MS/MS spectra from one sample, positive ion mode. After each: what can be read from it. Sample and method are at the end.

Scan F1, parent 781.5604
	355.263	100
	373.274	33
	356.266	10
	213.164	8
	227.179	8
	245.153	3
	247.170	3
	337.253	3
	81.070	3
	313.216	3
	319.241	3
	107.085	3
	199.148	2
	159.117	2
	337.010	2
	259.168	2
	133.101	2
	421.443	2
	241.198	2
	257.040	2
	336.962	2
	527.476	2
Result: The ion is C48H77O8+. RT 257 s.

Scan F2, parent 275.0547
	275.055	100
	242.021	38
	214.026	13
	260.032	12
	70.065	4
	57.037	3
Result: Likely formula C14H10O6 ([M+H]+, ion C14H11O6+). RT 181 s.

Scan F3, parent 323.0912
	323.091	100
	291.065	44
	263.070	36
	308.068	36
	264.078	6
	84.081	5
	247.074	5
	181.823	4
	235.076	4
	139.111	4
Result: Formula only (level 4): ion C19H15O5+; adduct uncertain. RT 185 s.

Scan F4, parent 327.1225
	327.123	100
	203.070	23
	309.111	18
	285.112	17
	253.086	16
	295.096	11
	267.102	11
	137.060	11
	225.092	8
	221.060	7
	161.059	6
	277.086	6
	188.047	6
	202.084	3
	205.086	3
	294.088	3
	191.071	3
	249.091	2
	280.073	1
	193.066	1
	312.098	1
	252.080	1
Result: The ion is C19H19O5+. RT 224 s.

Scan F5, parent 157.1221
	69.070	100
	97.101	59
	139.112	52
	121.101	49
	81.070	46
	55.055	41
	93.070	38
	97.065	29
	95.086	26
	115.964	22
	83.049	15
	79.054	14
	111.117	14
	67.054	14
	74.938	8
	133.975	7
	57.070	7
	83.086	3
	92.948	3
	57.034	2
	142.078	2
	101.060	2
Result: Likely formula C9H16O2 ([M+H]+, ion C9H17O2+). RT 418 s.
Chance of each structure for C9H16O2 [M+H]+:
- 0.15 Delta-nonalactone, CCCCC1CCCC(=O)O1
- 0.05 -Nonanolactone, CCCCCC1CCC(=O)O1
- 0.04 3-Methyl-4-octanolide, CCCCC1OC(=O)CC1C
- 0.76 something else

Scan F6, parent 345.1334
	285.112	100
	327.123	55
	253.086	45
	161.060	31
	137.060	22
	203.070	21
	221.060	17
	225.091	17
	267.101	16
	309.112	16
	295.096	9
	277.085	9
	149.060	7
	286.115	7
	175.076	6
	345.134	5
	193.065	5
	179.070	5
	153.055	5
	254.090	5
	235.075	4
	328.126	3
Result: Likely formula C19H20O6 ([M+H]+, ion C19H21O6+). RT 223 s.

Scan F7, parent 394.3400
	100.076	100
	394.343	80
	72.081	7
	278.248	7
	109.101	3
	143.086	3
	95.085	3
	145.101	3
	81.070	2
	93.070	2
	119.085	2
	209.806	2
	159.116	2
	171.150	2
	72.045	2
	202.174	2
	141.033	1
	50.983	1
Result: Likely formula C23H43N3O2 ([M+H]+, ion C23H44N3O2+). RT 295 s.
Chance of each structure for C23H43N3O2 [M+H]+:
- 0.15 CCCCCC=CCC=CCCCC(=O)NCCCCNCCCNC(C)=O (in silico)
- 0.85 something else

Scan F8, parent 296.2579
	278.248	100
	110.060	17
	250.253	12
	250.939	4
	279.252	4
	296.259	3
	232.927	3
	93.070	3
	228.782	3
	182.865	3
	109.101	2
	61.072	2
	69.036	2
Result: Likely formula C18H33NO2 ([M+H]+, ion C18H34NO2+). RT 402 s.

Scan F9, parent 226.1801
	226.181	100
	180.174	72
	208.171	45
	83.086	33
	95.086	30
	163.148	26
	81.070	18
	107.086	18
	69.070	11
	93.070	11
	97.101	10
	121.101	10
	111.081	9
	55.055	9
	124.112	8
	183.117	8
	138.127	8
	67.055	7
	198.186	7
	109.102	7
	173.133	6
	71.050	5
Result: The ion is C13H24NO2+. RT 259 s.

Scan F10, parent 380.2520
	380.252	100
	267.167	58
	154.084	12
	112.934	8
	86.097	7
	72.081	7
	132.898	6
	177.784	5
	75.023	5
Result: Likely formula C18H35N3O4 ([M+Na]+, ion C18H35N3NaO4+). RT 195 s.
Chance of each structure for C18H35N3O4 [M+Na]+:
- 0.04 Leu-Ile-Ile, CCC(C)C(NC(=O)C(NC(=O)C(N)CC(C)C)C(C)CC)C(=O)O
- 0.04 Leu-Leu-Ile, CCC(C)C(NC(=O)C(CC(C)C)NC(=O)C(N)CC(C)C)C(=O)O
- 0.04 Leu-leu-leu, CC(C)CC(N)C(=O)NC(CC(C)C)C(=O)NC(CC(C)C)C(=O)O
- 0.03 Ile-Leu-Ile, CCC(C)C(N)C(=O)NC(CC(C)C)C(=O)NC(C(=O)O)C(C)CC
- 0.85 something else

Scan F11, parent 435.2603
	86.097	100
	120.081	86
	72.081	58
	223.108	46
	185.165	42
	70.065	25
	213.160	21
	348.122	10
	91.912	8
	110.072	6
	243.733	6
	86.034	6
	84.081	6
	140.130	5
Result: Likely formula C22H34N4O5 ([M+H]+, ion C22H35N4O5+). RT 181 s.
Chance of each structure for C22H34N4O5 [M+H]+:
- 0.12 CC(C)CC(NC(=O)C(N)C(C)C)C(=O)NC(Cc1ccccc1)C(=O)NCC(=O)O (in silico)
- 0.03 CCC(C)C(NC(=O)C(N)C(C)C)C(=O)NC(Cc1ccccc1)C(=O)NCC(=O)O (in silico)
- 0.85 something else

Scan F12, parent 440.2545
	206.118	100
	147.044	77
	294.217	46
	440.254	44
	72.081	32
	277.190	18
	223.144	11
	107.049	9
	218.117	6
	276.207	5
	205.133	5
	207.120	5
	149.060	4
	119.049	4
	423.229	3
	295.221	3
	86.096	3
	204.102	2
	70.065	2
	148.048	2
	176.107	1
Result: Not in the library, but it fragments like Dicoumaroyl Spermidine (O=C(C=Cc1ccc(O)cc1)NCCCCNCCCNC(=O)C=Cc1ccc(O)cc1) offset by +2.0157 = +H2. That gives C25H33N3O4 ([M+H]+). Most simply two more hydrogens (a reduced form), position undetermined. The link is tentative. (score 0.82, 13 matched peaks). RT 172 s.

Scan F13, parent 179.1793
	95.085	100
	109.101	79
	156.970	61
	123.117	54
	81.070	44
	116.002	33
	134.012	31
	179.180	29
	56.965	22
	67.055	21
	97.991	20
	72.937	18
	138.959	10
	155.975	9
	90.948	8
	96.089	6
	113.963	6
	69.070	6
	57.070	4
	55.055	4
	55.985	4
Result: The ion is C13H23+. RT 377 s.

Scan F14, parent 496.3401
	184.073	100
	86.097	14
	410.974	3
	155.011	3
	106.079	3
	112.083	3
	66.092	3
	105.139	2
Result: The ion is C24H51NO7P+. Class: Glycerophospholipids. RT 367 s.

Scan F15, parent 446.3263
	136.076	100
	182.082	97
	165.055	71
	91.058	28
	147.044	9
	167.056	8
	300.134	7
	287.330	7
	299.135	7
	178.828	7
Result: The ion is C27H44NO4+. RT 454 s.

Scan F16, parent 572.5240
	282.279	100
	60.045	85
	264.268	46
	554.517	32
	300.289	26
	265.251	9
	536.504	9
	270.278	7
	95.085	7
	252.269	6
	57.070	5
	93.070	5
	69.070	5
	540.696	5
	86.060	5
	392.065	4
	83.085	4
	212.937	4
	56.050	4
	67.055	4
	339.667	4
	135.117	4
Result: Likely formula C34H69NO5 ([M+H]+, ion C34H70NO5+). RT 550 s.

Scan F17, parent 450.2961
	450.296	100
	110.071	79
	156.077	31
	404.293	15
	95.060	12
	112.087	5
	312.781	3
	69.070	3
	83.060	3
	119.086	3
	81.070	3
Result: Likely formula C24H39N3O5 ([M+H]+, ion C24H40N3O5+). Class: Carboxylic acids and derivatives. RT 232 s.

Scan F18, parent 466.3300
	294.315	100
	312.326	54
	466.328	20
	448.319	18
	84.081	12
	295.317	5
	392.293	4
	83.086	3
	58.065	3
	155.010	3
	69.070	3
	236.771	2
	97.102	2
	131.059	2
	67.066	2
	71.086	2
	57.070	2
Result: Likely formula C23H48NO6P ([M+H]+, ion C23H49NO6P+). RT 419 s.

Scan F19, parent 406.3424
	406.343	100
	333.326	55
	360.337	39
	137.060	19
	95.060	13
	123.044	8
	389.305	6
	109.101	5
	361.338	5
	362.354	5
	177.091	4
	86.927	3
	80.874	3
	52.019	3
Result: Likely formula C24H43N3O2 ([M+H]+, ion C24H44N3O2+). RT 351 s.

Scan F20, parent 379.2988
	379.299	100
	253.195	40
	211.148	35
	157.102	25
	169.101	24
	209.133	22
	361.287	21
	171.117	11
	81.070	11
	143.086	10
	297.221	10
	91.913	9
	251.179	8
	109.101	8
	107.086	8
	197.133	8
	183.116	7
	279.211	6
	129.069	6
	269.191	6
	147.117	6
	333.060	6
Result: The ion is C27H39O+. Class: Steroids and steroid derivatives. RT 266 s.

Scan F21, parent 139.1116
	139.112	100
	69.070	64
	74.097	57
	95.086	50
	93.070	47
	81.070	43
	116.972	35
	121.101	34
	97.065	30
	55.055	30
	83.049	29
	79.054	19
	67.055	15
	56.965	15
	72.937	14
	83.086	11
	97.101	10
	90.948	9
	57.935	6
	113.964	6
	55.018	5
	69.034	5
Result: The ion is C9H15O+. RT 418 s.
Chance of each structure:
- 0.06 Trans,cis-2,6-Nonadienal, CCC=CCCC=CC=O as [M+H]+
- 0.05 4-Hydroxynonenal, CCCCCC(O)C=CC=O as [M+H-H2O]+
- 0.03 2-prop-2-enylcyclohexan-1-one, C=CCC1CCCCC1=O as [M+H]+
- 0.86 something else

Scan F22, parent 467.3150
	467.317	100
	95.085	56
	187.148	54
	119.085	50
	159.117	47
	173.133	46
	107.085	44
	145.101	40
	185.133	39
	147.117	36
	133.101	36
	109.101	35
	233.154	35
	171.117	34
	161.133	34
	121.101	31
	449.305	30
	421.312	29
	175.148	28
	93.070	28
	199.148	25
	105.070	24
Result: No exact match. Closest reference: Asiatic Acid, CC1CCC2(C(=O)O)CCC3(C)C(=CCC4C5(C)CC(O)C(O)C(C)(CO)C5CCC43C)C2C1C ([M+H-H2O]+ 471.3469), shifted by -4.0313 (-H4). That gives C30H43O4+. The link is tentative. RT 304 s.

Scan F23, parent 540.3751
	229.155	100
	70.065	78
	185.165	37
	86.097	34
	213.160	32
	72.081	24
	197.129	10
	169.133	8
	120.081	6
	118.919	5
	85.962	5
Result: The ion is C27H50N5O6+. RT 204 s.

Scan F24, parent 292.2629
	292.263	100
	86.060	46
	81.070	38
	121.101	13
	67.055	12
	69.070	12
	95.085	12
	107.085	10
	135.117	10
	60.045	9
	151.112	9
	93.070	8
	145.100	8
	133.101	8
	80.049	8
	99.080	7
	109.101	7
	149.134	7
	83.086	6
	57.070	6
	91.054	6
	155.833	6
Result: The ion is C19H34NO+. RT 338 s.

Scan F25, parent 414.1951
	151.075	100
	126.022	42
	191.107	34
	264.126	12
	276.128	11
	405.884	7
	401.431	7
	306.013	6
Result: Likely formula C20H31NO6S ([M+H]+, ion C20H32NO6S+). Class: Benzopyrans. RT 236 s.
Chance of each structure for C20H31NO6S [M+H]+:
- 0.21 Cc1c(O)cc2c(c1C)OC(C)(CCCC(C)C(=O)NCCS(=O)(=O)O)CC2 (in silico)
- 0.79 something else

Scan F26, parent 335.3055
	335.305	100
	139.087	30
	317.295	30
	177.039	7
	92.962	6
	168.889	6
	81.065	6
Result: The ion is C21H39N2O+. RT 516 s.

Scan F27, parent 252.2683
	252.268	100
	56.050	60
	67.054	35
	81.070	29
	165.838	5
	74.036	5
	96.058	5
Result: The ion is C17H34N+. RT 354 s.

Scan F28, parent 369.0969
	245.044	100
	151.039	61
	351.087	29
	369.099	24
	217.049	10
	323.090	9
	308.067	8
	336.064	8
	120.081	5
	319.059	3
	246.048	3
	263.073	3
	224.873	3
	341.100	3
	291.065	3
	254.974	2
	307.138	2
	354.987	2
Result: The ion is C20H17O7+. RT 190 s.

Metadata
Organism: Mus musculus
Acquired on: Q Exactive
Treatment: vehicle (borate-buffered saline)
Method: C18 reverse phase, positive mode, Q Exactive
Social defeat: SHC
Latitude and longitude as deposited: 40.10 N, 107.25 W
Setting: normal light:dark cycle
Time: day -1
Material: feces
Strain: C57BL/6N
Title: ONR Primary - Stool
Tags: GNPS, stool, sleep, metabolomics
